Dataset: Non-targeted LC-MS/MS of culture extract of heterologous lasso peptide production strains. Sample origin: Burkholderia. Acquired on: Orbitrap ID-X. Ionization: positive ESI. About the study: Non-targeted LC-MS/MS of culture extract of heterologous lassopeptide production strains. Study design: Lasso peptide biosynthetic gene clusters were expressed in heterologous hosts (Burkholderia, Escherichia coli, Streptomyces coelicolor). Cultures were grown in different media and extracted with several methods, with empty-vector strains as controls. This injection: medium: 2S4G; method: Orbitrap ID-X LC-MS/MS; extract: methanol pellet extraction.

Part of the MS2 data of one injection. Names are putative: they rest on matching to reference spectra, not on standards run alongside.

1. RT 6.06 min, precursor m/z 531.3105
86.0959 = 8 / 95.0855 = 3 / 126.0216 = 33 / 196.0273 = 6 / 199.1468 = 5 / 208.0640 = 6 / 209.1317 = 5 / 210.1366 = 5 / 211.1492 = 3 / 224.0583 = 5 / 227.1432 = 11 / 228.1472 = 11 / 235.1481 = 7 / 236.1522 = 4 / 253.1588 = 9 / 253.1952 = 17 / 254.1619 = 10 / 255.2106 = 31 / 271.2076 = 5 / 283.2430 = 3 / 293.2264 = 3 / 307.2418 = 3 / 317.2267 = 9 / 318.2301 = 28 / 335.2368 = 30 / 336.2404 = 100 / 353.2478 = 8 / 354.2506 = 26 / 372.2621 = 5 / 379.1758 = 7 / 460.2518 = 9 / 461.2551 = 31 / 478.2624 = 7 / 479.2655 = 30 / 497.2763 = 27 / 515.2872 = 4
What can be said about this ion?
Ion C26H47N2O7S+, likely [M+NH4]+ of C26H43NO7S; structure open. Likely class: Steroids and steroid derivatives.
Annotated peaks: 86.0959 = C5H12N+; 126.0216 = C2H8NO3S+; 196.0273 = C5H10NO5S+; 208.0640 = C7H14NO4S+; 224.0583 = C7H14NO5S+; 227.1432 = C16H19O+; 253.1952 = C19H25+; 255.2106 = C19H27+; 318.2301 = C19H30N2O2+•; 336.2404 = C19H32N2O3+•; 354.2506 = C19H34N2O4+•; 460.2518 = C26H38NO4S+; 461.2551 = C23H41O7S+; 478.2624 = C26H40NO5S+

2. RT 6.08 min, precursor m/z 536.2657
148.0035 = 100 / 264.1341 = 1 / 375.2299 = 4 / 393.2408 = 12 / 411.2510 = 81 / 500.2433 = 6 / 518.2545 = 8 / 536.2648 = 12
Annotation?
[M+Na]+ of C26H43NO7S; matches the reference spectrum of CC(CCC(=O)NCCS(=O)(=O)O)C1CCC2C3C(O)CC4CC(=O)CCC4(C)C3CC(O)C12C. Regioisomers cannot be ruled out by MS2.
Annotated peaks: 411.2510 = C24H36NaO4+; 536.2648 = C26H43NNaO7S+ (precursor)

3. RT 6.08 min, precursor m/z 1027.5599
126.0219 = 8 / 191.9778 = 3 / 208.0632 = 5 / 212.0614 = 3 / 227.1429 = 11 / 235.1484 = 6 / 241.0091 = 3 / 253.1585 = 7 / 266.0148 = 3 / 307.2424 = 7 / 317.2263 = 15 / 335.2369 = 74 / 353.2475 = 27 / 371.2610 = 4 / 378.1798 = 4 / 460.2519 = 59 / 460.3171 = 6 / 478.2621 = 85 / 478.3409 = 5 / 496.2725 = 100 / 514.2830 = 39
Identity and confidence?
The ion is C52H87N2O14S2+. Likely class: Steroids and steroid derivatives.
Annotated peaks: 126.0219 = C2H8NO3S+; 227.1429 = C16H19O+; 371.2610 = C21H39O3S+; 460.2519 = C26H38NO4S+; 478.2621 = C26H40NO5S+; 496.2725 = C26H42NO6S+

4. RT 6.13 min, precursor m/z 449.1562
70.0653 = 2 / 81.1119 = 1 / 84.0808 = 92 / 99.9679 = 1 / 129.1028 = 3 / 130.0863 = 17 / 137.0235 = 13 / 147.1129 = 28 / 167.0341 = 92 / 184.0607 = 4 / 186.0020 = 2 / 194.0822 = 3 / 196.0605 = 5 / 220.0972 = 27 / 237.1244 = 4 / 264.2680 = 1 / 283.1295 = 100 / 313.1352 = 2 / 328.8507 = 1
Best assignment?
Ion C21H25N2O9+, likely [M+H]+ of C21H24N2O9; structure open. Likely class: Benzene and substituted derivatives.
Annotated peaks: 84.0808 = C5H10N+; 130.0863 = C6H12NO2+; 137.0235 = C7H5O3+; 147.1129 = C6H15N2O2+; 167.0341 = C8H7O4+; 196.0605 = C9H10NO4+; 220.0972 = C12H14NO3+; 283.1295 = C13H19N2O5+

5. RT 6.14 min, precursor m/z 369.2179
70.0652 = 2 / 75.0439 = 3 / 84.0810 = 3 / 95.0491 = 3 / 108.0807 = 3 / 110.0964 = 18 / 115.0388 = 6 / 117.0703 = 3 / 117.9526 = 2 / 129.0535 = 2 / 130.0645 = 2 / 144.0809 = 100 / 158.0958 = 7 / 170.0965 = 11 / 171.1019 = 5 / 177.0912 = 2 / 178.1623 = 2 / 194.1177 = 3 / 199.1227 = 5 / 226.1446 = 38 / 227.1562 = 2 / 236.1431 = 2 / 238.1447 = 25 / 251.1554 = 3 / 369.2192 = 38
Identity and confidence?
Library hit: Hirsutine; C22H28N2O3; [M+H]+; c12ccccc1c1c([nH]2)C2CC(C(=COC)C(=O)OC)C(CC)CN2CC1.
Annotated peaks: 75.0439 = C3H7O2+; 84.0810 = C5H10N+ tetrahydropyridinium (piperidine type); 95.0491 = C6H7O+; 108.0807 = C7H10N+; 110.0964 = C7H12N+; 115.0388 = C5H7O3+ (*C(=COC)C(=O)OC); 117.0703 = C9H9+; 130.0645 = C9H8N+ indolylmethyl (quinolinium); 144.0809 = C10H10N+; 158.0958 = C11H12N+; 170.0965 = C12H12N+; 177.0912 = C11H13O2+; 194.1177 = C11H16NO2+; 199.1227 = C13H15N2+; 226.1446 = C12H20NO3+; 236.1431 = C17H18N+; 238.1447 = C13H20NO3+; 369.2192 = C22H29N2O3+ (precursor)

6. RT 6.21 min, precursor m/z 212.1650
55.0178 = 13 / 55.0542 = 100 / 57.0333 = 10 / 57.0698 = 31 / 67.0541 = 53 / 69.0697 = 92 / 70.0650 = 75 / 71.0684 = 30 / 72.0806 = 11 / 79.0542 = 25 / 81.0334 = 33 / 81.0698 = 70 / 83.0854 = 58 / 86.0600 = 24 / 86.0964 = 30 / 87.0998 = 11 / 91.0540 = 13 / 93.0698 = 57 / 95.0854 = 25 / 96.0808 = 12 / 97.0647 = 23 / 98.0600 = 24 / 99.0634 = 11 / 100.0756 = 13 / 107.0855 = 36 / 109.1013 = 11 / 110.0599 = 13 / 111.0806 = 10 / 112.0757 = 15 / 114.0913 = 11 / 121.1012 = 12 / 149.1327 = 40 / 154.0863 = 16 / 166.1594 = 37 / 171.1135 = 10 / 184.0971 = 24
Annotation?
The ion is C12H22NO2+.
Chance of each structure: 12-amino-12-oxododecanoic acid, NC(=O)CCCCCCCCCCC(=O)O as [M+H-H2O]+ (in silico): 0.06; azacyclotridecane-2,13-dione, O=C1CCCCCCCCCCC(=O)N1 as [M+H]+: 0.06; other: 0.88
Annotated peaks: 55.0178 = C3H3O+; 55.0542 = C4H7+; 57.0333 = C3H5O+; 57.0698 = C4H9+; 67.0541 = C5H7+; 69.0697 = C5H9+; 70.0650 = C4H8N+; 72.0806 = C4H10N+; 79.0542 = C6H7+; 81.0334 = C5H5O+; 81.0698 = C6H9+; 83.0854 = C6H11+; 86.0600 = C4H8NO+; 86.0964 = C5H12N+; 91.0540 = C7H7+; 93.0698 = C7H9+; 95.0854 = C7H11+; 96.0808 = C6H10N+; 97.0647 = C6H9O+; 98.0600 = C5H8NO+; 100.0756 = C5H10NO+; 107.0855 = C8H11+; 109.1013 = C8H13+; 110.0599 = C6H8NO+; 111.0806 = C7H11O+; 112.0757 = C6H10NO+; 114.0913 = C6H12NO+; 121.1012 = C9H13+; 149.1327 = C11H17+; 154.0863 = C8H12NO2+; 166.1594 = C11H20N+

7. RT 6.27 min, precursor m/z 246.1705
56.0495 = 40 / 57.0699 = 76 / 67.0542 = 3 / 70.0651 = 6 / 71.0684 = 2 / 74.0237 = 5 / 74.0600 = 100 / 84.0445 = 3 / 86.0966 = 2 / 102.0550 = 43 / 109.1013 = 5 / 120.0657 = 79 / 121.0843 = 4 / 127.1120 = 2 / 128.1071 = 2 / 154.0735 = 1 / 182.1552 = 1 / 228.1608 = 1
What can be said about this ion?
The ion is C12H24NO4+. Likely class: Carboxylic acids and derivatives.
Annotated peaks: 56.0495 = C3H6N+; 57.0699 = C4H9+; 70.0651 = C4H8N+; 74.0237 = C2H4NO2+; 74.0600 = C3H8NO+; 102.0550 = C4H8NO2+; 109.1013 = C8H13+; 120.0657 = C4H10NO3+

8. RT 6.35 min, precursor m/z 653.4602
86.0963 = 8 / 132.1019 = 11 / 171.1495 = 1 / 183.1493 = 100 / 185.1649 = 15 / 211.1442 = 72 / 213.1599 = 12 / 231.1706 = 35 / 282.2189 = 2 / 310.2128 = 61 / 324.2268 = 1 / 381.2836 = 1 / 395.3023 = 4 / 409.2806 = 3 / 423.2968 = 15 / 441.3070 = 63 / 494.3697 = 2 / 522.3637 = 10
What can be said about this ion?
Ion C33H61N6O7+, likely [M+H]+ of C33H60N6O7; structure open.
Annotated peaks: 86.0963 = C5H12N+; 132.1019 = C6H14NO2+; 183.1493 = C10H19N2O+; 185.1649 = C10H21N2O+; 211.1442 = C11H19N2O2+; 213.1599 = C11H21N2O2+; 231.1706 = C11H23N2O3+; 310.2128 = C16H28N3O3+; 423.2968 = C22H39N4O4+; 441.3070 = C22H41N4O5+; 522.3637 = C27H48N5O5+

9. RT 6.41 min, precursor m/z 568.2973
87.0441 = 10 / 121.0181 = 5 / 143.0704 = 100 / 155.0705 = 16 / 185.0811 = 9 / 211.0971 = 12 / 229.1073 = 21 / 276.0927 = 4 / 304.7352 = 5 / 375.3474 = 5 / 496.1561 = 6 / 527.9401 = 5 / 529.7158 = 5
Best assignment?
Ion C25H46NO13+, likely [M+NH4]+ of C25H42O13; structure open.
Annotated peaks: 87.0441 = C4H7O2+; 143.0704 = C7H11O3+; 155.0705 = C8H11O3+; 185.0811 = C9H13O4+; 211.0971 = C11H15O4+; 229.1073 = C11H17O5+; 276.0927 = C7H18NO10+

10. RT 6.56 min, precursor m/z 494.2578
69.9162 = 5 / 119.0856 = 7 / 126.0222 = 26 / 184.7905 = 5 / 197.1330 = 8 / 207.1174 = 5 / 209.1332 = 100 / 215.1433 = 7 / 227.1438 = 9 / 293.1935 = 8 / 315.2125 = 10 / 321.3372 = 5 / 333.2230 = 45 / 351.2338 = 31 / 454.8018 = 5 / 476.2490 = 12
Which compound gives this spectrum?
The ion is C26H40NO6S+.
Annotated peaks: 119.0856 = C9H11+; 126.0222 = C2H8NO3S+; 197.1330 = C15H17+; 207.1174 = C16H15+; 209.1332 = C16H17+; 215.1433 = C15H19O+; 227.1438 = C16H19O+; 293.1935 = C18H29OS+

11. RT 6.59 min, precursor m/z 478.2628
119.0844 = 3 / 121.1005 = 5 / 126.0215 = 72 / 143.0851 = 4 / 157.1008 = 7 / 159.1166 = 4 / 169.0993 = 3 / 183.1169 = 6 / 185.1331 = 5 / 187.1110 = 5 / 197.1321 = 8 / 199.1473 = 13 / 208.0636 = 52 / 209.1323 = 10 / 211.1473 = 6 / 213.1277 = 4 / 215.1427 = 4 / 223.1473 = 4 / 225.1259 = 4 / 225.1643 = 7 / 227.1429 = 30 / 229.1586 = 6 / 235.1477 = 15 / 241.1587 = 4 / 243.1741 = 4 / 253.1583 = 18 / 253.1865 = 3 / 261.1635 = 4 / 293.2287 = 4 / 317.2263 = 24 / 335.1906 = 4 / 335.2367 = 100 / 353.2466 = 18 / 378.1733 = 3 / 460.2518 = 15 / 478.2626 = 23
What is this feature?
The ion is C26H40NO5S+. Likely class: Steroids and steroid derivatives.
Annotated peaks: 121.1005 = C9H13+; 126.0215 = C2H8NO3S+; 157.1008 = C12H13+; 183.1169 = C14H15+; 185.1331 = C14H17+; 187.1110 = C13H15O+; 197.1321 = C15H17+; 199.1473 = C15H19+; 208.0636 = C7H14NO4S+; 209.1323 = C16H17+; 211.1473 = C16H19+; 225.1643 = C17H21+; 227.1429 = C16H19O+; 229.1586 = C16H21O+; 235.1477 = C18H19+; 253.1583 = C18H21O+; 317.2263 = C24H29+; 335.2367 = C24H31O+; 353.2466 = C24H33O2+; 460.2518 = C26H38NO4S+; 478.2626 = C26H40NO5S+ (precursor)

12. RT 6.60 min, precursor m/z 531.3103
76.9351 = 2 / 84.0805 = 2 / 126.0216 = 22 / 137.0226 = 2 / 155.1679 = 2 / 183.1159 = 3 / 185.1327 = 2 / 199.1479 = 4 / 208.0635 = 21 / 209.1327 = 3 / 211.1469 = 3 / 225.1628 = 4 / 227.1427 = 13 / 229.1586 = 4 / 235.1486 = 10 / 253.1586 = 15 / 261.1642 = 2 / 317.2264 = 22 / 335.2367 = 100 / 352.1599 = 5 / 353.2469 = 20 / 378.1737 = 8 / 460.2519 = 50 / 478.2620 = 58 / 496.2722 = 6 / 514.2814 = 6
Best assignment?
Ion C26H47N2O7S+, likely [M+NH4]+ of C26H43NO7S; structure open. Likely class: Steroids and steroid derivatives.
Chance of each structure for C26H43NO7S [M+NH4]+: 7-oxo-taurodeoxycholate, CC(CCC(=O)NCCS(=O)(=O)O)C1CCC2C3C(=O)CC4CC(O)CCC4(C)C3CC(O)C12C: 0.44; other: 0.56
Annotated peaks: 126.0216 = C2H8NO3S+; 208.0635 = C7H14NO4S+; 227.1427 = C16H19O+; 229.1586 = C16H21O+; 235.1486 = C18H19+; 460.2519 = C26H38NO4S+; 478.2620 = C26H40NO5S+; 496.2722 = C26H42NO6S+; 514.2814 = C26H44NO7S+

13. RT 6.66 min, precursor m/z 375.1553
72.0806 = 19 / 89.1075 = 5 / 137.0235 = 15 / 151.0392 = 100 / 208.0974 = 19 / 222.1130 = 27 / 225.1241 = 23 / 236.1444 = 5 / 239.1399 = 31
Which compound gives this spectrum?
Ion C19H23N2O6+, likely [M+H]+ of C19H22N2O6; structure open. Likely class: Benzene and substituted derivatives.
Chance of each structure for C19H22N2O6 [M+H]+: COc1cccc(C(=O)NCCCCNC(=O)c2cccc(O)c2O)c1O (in silico): 0.21; COc1c(O)cccc1C(=O)NCCCCNC(=O)c1cccc(O)c1O (in silico): 0.04; other: 0.75
Annotated peaks: 72.0806 = C4H10N+; 89.1075 = C4H13N2+; 137.0235 = C7H5O3+; 151.0392 = C8H7O3+; 208.0974 = C11H14NO3+; 222.1130 = C12H16NO3+; 225.1241 = C11H17N2O3+; 236.1444 = C17H18N+; 239.1399 = C12H19N2O3+

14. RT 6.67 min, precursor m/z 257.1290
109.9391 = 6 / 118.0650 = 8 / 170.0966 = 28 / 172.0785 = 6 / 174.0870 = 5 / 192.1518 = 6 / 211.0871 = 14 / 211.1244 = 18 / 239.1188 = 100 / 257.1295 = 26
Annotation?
The ion is C15H17N2O2+.
Annotated peaks: 118.0650 = C8H8N+; 170.0966 = C12H12N+; 211.0871 = C13H11N2O+; 239.1188 = C15H15N2O+; 257.1295 = C15H17N2O2+ (precursor)

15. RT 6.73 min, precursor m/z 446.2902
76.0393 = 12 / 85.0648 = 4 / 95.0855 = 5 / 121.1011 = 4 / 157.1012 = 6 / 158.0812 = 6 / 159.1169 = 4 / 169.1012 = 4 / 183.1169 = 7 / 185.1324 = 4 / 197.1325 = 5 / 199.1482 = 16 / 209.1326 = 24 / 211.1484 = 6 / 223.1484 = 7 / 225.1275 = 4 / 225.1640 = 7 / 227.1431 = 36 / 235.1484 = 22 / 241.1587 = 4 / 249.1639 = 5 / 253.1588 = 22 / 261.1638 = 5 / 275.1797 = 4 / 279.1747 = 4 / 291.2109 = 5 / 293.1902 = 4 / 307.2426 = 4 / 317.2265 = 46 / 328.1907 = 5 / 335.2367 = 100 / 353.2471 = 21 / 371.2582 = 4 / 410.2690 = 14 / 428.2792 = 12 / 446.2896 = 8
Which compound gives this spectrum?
The ion is C26H40NO5+. Likely class: Steroids and steroid derivatives.
Annotated peaks: 76.0393 = C2H6NO2+; 85.0648 = C5H9O+; 95.0855 = C7H11+; 157.1012 = C12H13+; 158.0812 = C7H12NO3+; 169.1012 = C13H13+; 183.1169 = C14H15+; 185.1324 = C14H17+; 197.1325 = C15H17+; 199.1482 = C15H19+; 209.1326 = C16H17+; 211.1484 = C16H19+; 223.1484 = C17H19+; 225.1275 = C16H17O+; 225.1640 = C17H21+; 227.1431 = C16H19O+; 235.1484 = C18H19+; 253.1588 = C18H21O+; 317.2265 = C24H29+; 328.1907 = C20H26NO3+; 335.2367 = C24H31O+; 353.2471 = C24H33O2+; 371.2582 = C24H35O3+; 410.2690 = C26H36NO3+; 428.2792 = C26H38NO4+; 446.2896 = C26H40NO5+ (precursor)

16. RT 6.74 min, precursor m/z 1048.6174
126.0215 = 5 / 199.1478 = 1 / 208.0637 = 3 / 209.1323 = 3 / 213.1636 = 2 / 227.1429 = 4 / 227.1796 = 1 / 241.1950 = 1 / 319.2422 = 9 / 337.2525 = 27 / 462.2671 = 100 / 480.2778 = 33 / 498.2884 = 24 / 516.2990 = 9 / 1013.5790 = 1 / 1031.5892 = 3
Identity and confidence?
The ion is C52H94N3O14S2+. Another ion of the same compound would help confirm this.
Annotated peaks: 126.0215 = C2H8NO3S+; 480.2778 = C26H42NO5S+; 498.2884 = C26H44NO6S+

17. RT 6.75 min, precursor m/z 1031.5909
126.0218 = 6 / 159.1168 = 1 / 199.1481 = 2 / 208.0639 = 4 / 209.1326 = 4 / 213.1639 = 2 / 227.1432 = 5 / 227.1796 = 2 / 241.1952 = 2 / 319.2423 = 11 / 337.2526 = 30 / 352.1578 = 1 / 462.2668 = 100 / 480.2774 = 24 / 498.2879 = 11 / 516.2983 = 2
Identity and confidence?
The ion is C52H91N2O14S2+.
Chance of each structure for C26H45NO7S [2M+H]+: Taurocholic acid, CC(CCC(=O)NCCS(=O)(=O)O)C1CCC2C3C(O)CC4CC(O)CCC4(C)C3CC(O)C12C: 0.30; other: 0.70
Annotated peaks: 126.0218 = C2H8NO3S+; 208.0639 = C7H14NO4S+; 227.1432 = C16H19O+; 462.2668 = C26H40NO4S+

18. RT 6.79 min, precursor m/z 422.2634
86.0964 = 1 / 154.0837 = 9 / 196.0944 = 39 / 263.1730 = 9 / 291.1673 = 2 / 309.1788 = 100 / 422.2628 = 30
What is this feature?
Ion C20H37N3NaO5+, likely [M+Na]+ of C20H37N3O5; structure open.
Annotated peaks: 154.0837 = C6H13NNaO2+; 196.0944 = C8H15NNaO3+; 263.1730 = C13H24N2NaO2+; 309.1788 = C14H26N2NaO4+; 422.2628 = C20H37N3NaO5+ (precursor)
